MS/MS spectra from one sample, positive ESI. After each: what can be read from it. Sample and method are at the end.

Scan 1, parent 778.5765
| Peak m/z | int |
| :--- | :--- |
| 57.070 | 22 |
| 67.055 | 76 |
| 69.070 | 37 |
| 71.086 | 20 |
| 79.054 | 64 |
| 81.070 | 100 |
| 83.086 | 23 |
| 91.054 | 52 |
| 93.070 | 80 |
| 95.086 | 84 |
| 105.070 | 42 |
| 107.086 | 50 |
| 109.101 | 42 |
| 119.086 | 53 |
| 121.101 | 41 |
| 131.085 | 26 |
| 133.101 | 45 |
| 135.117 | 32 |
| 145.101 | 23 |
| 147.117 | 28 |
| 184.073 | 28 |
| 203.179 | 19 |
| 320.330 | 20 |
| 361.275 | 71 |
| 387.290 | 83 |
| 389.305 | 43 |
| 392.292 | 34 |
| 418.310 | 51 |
Ion formula C45H81NO7P+; adduct and structure open. Estimated probability 1.00. Observed at 362 s.
Peaks:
- 57.070 C4H9+
- 67.055 C5H7+
- 69.070 C5H9+
- 71.086 C5H11+
- 79.054 C6H7+
- 81.070 C6H9+
- 83.086 C6H11+
- 91.054 C7H7+
- 93.070 C7H9+
- 95.086 C7H11+
- 105.070 C8H9+
- 107.086 C8H11+
- 109.101 C8H13+
- 119.086 C9H11+
- 131.085 C10H11+
- 135.117 C10H15+
- 145.101 C11H13+
- 147.117 C11H15+
- 184.073 C5H15NO4P+
- 203.179 C15H23+
- 320.330 C22H42N+
- 361.275 C23H37O3+
- 387.290 C25H39O3+
- 389.305 C25H41O3+
- 392.292 C20H43NO4P+

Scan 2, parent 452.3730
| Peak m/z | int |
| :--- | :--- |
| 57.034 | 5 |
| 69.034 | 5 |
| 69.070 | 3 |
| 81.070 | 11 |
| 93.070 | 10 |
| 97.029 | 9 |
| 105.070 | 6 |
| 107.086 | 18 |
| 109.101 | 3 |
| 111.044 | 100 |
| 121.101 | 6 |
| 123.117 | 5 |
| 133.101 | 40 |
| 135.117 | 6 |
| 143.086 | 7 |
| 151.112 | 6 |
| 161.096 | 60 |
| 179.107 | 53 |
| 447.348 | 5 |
Tentative composition C27H50NO4+. Estimated probability 0.59. Observed at 365 s.
Peaks:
- 57.034 C3H5O+
- 69.034 C4H5O+
- 81.070 C6H9+
- 93.070 C7H9+
- 97.029 C5H5O2+
- 105.070 C8H9+
- 107.086 C8H11+
- 111.044 C6H7O2+
- 123.117 C9H15+
- 135.117 C10H15+
- 143.086 C11H11+
- 151.112 C10H15O+
- 161.096 C11H13O+
- 179.107 C11H15O2+

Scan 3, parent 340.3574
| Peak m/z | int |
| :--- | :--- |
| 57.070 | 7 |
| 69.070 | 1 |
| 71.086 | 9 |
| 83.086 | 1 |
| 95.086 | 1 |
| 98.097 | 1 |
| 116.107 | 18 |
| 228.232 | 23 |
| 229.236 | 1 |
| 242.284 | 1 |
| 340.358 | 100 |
Ion C22H46NO+, likely [M+H]+ of C22H45NO; structure open. Estimated probability 0.96. Observed at 368 s.
Possible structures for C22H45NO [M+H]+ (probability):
- N,N-bis(2-ethylhexyl)hexanamide, CCCCCC(=O)N(CC(CC)CCCC)CC(CC)CCCC: 0.19
- N,N-dioctylhexanamide, CCCCCCCCN(CCCCCCCC)C(=O)CCCCC: 0.07
- none of these: 0.74
Peaks:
- 57.070 C4H9+
- 69.070 C5H9+
- 71.086 C5H11+
- 95.086 C7H11+
- 116.107 C6H14NO+
- 228.232 C14H30NO+
- 242.284 C16H36N+
- 340.358 C22H46NO+ precursor

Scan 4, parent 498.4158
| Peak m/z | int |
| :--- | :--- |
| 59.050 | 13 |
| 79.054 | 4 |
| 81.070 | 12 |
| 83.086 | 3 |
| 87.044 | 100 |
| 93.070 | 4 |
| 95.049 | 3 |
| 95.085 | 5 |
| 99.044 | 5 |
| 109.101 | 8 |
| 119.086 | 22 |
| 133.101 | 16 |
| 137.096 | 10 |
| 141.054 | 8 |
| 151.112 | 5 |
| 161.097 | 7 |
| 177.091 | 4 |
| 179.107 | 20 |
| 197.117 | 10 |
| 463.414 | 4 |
Tentative composition C29H56NO5+. Another ion of the same compound would help confirm this. Estimated probability 0.53. Observed at 371 s.
Peaks:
- 59.050 C3H7O+
- 81.070 C6H9+
- 87.044 C4H7O2+
- 93.070 C7H9+
- 95.085 C7H11+
- 99.044 C5H7O2+
- 109.101 C8H13+
- 119.086 C9H11+
- 137.096 C9H13O+
- 141.054 C7H9O3+
- 151.112 C10H15O+
- 161.097 C11H13O+
- 179.107 C11H15O2+
- 197.117 C11H17O3+

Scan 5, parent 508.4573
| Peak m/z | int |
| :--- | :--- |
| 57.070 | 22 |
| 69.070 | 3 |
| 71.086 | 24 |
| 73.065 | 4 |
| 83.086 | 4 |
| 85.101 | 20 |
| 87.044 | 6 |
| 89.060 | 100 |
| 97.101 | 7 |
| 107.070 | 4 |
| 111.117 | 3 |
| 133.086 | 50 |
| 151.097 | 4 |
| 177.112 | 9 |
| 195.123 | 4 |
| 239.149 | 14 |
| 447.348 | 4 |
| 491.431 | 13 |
Ion C28H62NO6+, likely [M+NH4]+ of C28H58O6; structure open. Estimated probability 0.92. Observed at 375 s.
Possible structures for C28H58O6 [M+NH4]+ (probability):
- 2-[2-[2-[2-(2-octadecoxyethoxy)ethoxy]ethoxy]ethoxy]ethanol, CCCCCCCCCCCCCCCCCCOCCOCCOCCOCCOCCO: 0.49
- none of these: 0.51
Peaks:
- 57.070 C4H9+
- 71.086 C5H11+
- 73.065 C4H9O+
- 85.101 C6H13+
- 87.044 C4H7O2+
- 97.101 C7H13+
- 107.070 C4H11O3+
- 151.097 C6H15O4+
- 239.149 C10H23O6+
- 491.431 C28H59O6+

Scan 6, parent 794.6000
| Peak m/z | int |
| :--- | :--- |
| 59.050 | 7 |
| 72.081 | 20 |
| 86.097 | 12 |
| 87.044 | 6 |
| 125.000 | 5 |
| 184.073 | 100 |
Ion C46H85NO7P+, likely [M+H]+ of C46H84NO7P; structure open. Likely class: Glycerophospholipids. Estimated probability 0.94. Observed at 384 s.
Peaks:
- 59.050 C3H7O+
- 72.081 C4H10N+
- 86.097 C5H12N+
- 87.044 C4H7O2+
- 125.000 C2H6O4P+
- 184.073 C5H15NO4P+

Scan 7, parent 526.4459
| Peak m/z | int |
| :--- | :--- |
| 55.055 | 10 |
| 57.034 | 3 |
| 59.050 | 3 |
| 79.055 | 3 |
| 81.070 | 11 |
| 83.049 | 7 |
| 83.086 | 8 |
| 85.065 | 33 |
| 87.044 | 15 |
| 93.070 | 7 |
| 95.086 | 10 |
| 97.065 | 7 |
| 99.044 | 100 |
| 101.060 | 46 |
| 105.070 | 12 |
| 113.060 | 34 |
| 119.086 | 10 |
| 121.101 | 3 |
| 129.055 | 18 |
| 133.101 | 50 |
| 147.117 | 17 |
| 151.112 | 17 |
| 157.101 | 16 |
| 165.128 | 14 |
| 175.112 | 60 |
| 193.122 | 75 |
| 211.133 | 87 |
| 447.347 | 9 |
Level 4: C31H60NO5+. Observed at 386 s.
Peaks:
- 55.055 C4H7+
- 81.070 C6H9+
- 83.049 C5H7O+
- 83.086 C6H11+
- 85.065 C5H9O+
- 87.044 C4H7O2+
- 93.070 C7H9+
- 95.086 C7H11+
- 97.065 C6H9O+
- 99.044 C5H7O2+
- 101.060 C5H9O2+
- 105.070 C8H9+
- 113.060 C6H9O2+
- 119.086 C9H11+
- 129.055 C6H9O3+
- 147.117 C11H15+
- 151.112 C10H15O+
- 157.101 C12H13+
- 165.128 C11H17O+
- 175.112 C12H15O+
- 193.122 C12H17O2+
- 211.133 C12H19O3+

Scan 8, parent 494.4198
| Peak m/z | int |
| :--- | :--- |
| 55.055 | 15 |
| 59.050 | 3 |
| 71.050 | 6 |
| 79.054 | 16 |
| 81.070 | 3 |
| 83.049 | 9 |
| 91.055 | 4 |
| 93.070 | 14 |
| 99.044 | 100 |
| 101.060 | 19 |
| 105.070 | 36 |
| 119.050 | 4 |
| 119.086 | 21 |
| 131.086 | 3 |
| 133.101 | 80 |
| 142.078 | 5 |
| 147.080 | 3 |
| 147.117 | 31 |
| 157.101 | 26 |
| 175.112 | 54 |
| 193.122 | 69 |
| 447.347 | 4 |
Tentative composition C30H56NO4+. Estimated probability 0.88. Observed at 389 s.
Peaks:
- 55.055 C4H7+
- 71.050 C4H7O+
- 79.054 C6H7+
- 83.049 C5H7O+
- 93.070 C7H9+
- 99.044 C5H7O2+
- 101.060 C5H9O2+
- 105.070 C8H9+
- 119.086 C9H11+
- 147.117 C11H15+
- 157.101 C12H13+
- 175.112 C12H15O+
- 193.122 C12H17O2+

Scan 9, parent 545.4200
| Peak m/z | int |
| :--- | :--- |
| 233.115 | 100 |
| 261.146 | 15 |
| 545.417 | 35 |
No confident match or formula. Observed at 396 s.

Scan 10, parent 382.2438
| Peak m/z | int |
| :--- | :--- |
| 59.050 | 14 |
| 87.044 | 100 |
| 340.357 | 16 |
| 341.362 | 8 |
Ion C17H36NO8+, likely [M+NH4]+ of C17H32O8; structure open. Estimated probability 0.97. Observed at 400 s.
Peaks:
- 59.050 C3H7O+
- 87.044 C4H7O2+

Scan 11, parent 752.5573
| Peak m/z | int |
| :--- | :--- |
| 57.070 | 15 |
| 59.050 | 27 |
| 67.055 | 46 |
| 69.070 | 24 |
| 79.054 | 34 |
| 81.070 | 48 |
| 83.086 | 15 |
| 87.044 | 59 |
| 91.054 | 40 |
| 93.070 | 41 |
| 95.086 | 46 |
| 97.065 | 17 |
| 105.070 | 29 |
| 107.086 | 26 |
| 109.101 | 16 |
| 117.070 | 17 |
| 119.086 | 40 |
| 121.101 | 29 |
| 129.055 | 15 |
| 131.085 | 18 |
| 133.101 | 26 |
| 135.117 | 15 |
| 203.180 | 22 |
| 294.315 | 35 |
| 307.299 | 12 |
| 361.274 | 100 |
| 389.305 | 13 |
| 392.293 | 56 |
C43H78NO7P, [M+H]+: PE O-38:5 or an isomer (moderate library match). Only the total of carbons and double bonds is known. Observed at 401 s.
Peaks:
- 91.054 C7H7+
- 93.070 C7H9+
- 95.086 C7H11+
- 97.065 C6H9O+
- 105.070 C8H9+
- 107.086 C8H11+
- 109.101 C8H13+
- 117.070 C9H9+
- 119.086 C9H11+
- 129.055 C6H9O3+
- 131.085 C10H11+
- 135.117 C10H15+
- 203.180 C15H23+
- 294.315 C20H40N+
- 307.299 C21H39O+
- 361.274 C23H37O3+
- 389.305 C25H41O3+
- 392.293 C20H43NO4P+

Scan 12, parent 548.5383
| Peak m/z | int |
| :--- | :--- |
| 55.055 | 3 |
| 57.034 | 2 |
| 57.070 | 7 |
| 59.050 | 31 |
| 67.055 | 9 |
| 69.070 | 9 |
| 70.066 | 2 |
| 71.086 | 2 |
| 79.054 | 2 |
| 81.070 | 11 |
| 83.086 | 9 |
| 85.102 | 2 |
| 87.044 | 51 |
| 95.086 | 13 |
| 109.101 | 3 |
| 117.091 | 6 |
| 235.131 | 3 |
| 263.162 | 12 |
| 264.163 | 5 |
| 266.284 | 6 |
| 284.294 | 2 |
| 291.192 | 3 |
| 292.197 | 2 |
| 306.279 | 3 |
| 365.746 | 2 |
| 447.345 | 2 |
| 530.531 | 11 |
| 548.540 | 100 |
Level 4: C36H70NO2+. Observed at 403 s.
Peaks:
- 55.055 C4H7+
- 57.034 C3H5O+
- 57.070 C4H9+
- 59.050 C3H7O+
- 67.055 C5H7+
- 69.070 C5H9+
- 81.070 C6H9+
- 83.086 C6H11+
- 87.044 C4H7O2+
- 95.086 C7H11+
- 109.101 C8H13+
- 117.091 C6H13O2+
- 266.284 C18H36N+
- 306.279 C20H36NO+
- 530.531 C36H68NO+
- 548.540 C36H70NO2+ precursor

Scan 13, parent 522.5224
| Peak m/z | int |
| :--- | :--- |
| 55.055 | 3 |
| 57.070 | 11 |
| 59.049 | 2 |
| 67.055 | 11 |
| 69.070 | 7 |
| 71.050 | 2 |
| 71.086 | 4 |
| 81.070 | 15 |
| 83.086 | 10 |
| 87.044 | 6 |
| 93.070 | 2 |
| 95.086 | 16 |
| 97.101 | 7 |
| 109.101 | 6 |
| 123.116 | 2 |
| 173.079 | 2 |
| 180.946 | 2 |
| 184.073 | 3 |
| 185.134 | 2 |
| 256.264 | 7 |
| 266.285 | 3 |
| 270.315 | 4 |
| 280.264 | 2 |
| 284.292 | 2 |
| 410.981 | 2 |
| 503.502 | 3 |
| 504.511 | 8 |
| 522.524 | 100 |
Tentative composition C34H68NO2+. Another ion of the same compound would help confirm this. Estimated probability 0.52. Observed at 404 s.
Peaks:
- 55.055 C4H7+
- 57.070 C4H9+
- 59.049 C3H7O+
- 67.055 C5H7+
- 69.070 C5H9+
- 71.050 C4H7O+
- 71.086 C5H11+
- 81.070 C6H9+
- 83.086 C6H11+
- 87.044 C4H7O2+
- 93.070 C7H9+
- 95.086 C7H11+
- 97.101 C7H13+
- 109.101 C8H13+
- 123.116 C9H15+
- 256.264 C16H34NO+
- 266.285 C18H36N+
- 270.315 C18H40N+
- 280.264 C18H34NO+
- 522.524 C34H68NO2+ precursor

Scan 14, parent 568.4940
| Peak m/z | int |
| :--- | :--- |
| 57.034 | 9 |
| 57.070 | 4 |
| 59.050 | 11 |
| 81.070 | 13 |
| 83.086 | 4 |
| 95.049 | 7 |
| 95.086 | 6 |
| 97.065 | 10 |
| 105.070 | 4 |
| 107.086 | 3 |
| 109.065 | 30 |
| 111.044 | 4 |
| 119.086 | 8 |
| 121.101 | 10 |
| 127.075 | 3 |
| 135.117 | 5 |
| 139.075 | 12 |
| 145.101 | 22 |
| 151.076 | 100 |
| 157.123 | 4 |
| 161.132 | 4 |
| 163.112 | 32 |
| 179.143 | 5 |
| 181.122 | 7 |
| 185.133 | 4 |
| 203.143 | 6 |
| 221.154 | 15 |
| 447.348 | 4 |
C34H66NO5+ fits the precursor and fragments; [M+NH4]+ of C34H62O5. Structure not assigned. Observed at 408 s.
Peaks:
- 57.034 C3H5O+
- 59.050 C3H7O+
- 81.070 C6H9+
- 95.049 C6H7O+
- 95.086 C7H11+
- 97.065 C6H9O+
- 109.065 C7H9O+
- 119.086 C9H11+
- 135.117 C10H15+
- 139.075 C8H11O2+
- 145.101 C11H13+
- 151.076 C9H11O2+
- 163.112 C11H15O+
- 179.143 C12H19O+
- 181.122 C11H17O2+
- 203.143 C14H19O+
- 221.154 C14H21O2+

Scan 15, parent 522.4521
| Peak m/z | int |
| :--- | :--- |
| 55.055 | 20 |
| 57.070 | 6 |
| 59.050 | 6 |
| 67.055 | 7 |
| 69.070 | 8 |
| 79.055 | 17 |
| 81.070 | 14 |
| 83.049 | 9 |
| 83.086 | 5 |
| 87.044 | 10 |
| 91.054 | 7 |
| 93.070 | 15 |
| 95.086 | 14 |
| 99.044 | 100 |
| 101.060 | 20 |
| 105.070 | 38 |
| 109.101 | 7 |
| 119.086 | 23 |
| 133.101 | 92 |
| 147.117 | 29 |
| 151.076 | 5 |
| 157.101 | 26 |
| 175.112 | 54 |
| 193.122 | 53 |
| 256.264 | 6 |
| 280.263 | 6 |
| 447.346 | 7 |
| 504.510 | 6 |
Tentative composition C32H60NO4+. Another ion of the same compound would help confirm this. Estimated probability 0.59. Observed at 415 s.
Peaks:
- 55.055 C4H7+
- 57.070 C4H9+
- 59.050 C3H7O+
- 67.055 C5H7+
- 69.070 C5H9+
- 79.055 C6H7+
- 81.070 C6H9+
- 83.049 C5H7O+
- 83.086 C6H11+
- 87.044 C4H7O2+
- 91.054 C7H7+
- 93.070 C7H9+
- 95.086 C7H11+
- 99.044 C5H7O2+
- 101.060 C5H9O2+
- 105.070 C8H9+
- 109.101 C8H13+
- 119.086 C9H11+
- 147.117 C11H15+
- 151.076 C9H11O2+
- 157.101 C12H13+
- 175.112 C12H15O+
- 193.122 C12H17O2+
- 256.264 C16H34NO+
- 280.263 C18H34NO+

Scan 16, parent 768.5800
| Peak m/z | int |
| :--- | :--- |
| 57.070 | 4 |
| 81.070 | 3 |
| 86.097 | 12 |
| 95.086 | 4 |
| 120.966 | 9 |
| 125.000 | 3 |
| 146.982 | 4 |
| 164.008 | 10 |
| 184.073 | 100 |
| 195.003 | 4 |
Not annotated. Observed at 427 s.

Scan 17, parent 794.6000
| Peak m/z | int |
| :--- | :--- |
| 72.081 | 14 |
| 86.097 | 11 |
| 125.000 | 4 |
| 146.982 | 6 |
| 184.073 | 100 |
Ion C46H85NO7P+, likely [M+H]+ of C46H84NO7P; structure open. Likely class: Glycerophospholipids. Estimated probability 0.95. Observed at 427 s.
Peaks:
- 72.081 C4H10N+
- 86.097 C5H12N+
- 184.073 C5H15NO4P+

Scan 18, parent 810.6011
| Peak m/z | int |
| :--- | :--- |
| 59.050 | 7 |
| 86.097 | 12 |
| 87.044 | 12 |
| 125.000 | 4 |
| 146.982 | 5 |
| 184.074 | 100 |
Ion C46H85NO8P+, likely [M+H]+ of C46H84NO8P; structure open. Likely class: Glycerophospholipids. Estimated probability 0.97. Observed at 428 s.
Peaks:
- 59.050 C3H7O+
- 86.097 C5H12N+
- 87.044 C4H7O2+
- 125.000 C2H6O4P+
- 184.074 C5H15NO4P+

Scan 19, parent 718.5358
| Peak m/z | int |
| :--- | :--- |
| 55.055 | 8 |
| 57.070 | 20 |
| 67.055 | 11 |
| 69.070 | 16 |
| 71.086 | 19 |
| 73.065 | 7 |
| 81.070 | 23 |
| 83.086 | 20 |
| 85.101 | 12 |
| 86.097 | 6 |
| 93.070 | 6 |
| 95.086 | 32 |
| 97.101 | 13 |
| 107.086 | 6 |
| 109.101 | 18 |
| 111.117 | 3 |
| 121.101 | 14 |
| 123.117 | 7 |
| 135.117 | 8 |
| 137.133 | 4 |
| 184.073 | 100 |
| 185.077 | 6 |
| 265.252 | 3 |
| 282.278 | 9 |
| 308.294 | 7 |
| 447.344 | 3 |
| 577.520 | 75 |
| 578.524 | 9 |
Ion formula C39H77NO8P+; adduct and structure open. Estimated probability 0.98. Observed at 433 s.
Peaks:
- 55.055 C4H7+
- 57.070 C4H9+
- 67.055 C5H7+
- 69.070 C5H9+
- 71.086 C5H11+
- 73.065 C4H9O+
- 81.070 C6H9+
- 83.086 C6H11+
- 85.101 C6H13+
- 86.097 C5H12N+
- 93.070 C7H9+
- 95.086 C7H11+
- 97.101 C7H13+
- 107.086 C8H11+
- 109.101 C8H13+
- 123.117 C9H15+
- 135.117 C10H15+
- 184.073 C5H15NO4P+
- 282.278 C18H36NO+
- 308.294 C20H38NO+
- 577.520 C37H69O4+

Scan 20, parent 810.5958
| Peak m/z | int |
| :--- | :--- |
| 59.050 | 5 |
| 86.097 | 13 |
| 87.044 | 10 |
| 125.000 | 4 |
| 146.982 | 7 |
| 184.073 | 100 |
Ion C46H85NO8P+, likely [M+H]+ of C46H84NO8P; structure open. Estimated probability 0.92. Observed at 453 s.
Peaks:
- 59.050 C3H7O+
- 86.097 C5H12N+
- 87.044 C4H7O2+
- 125.000 C2H6O4P+
- 184.073 C5H15NO4P+

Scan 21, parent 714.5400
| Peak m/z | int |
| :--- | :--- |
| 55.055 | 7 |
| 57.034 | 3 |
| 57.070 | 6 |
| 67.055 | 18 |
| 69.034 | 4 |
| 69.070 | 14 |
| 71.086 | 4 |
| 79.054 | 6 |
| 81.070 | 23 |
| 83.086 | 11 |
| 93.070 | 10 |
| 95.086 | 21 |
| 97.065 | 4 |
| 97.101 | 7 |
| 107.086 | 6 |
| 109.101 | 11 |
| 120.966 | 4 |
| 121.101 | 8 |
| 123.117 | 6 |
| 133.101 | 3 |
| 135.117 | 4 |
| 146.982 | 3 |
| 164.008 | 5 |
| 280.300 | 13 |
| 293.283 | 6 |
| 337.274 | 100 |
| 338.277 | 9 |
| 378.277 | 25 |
Ion formula C40H77NO7P+; adduct and structure open. Estimated probability 0.98. Observed at 461 s.
Peaks:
- 55.055 C4H7+
- 57.070 C4H9+
- 67.055 C5H7+
- 69.070 C5H9+
- 79.054 C6H7+
- 81.070 C6H9+
- 83.086 C6H11+
- 93.070 C7H9+
- 95.086 C7H11+
- 97.065 C6H9O+
- 97.101 C7H13+
- 107.086 C8H11+
- 109.101 C8H13+
- 123.117 C9H15+
- 135.117 C10H15+
- 280.300 C19H38N+
- 293.283 C20H37O+
- 337.274 C21H37O3+
- 378.277 C19H41NO4P+

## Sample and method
Species: Homo sapiens
Instrument: Q Exactive
Study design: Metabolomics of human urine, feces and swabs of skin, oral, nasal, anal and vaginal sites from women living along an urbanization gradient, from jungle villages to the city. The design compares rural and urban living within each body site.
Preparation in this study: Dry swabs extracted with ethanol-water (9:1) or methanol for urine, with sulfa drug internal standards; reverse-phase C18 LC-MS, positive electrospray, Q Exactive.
Material: arm skin
Clinical group: healthy
Method: C18 positive ESI, Q Exactive
Extract: ethanol-water (9:1)
Title: Amerindians UrbanizationGradient
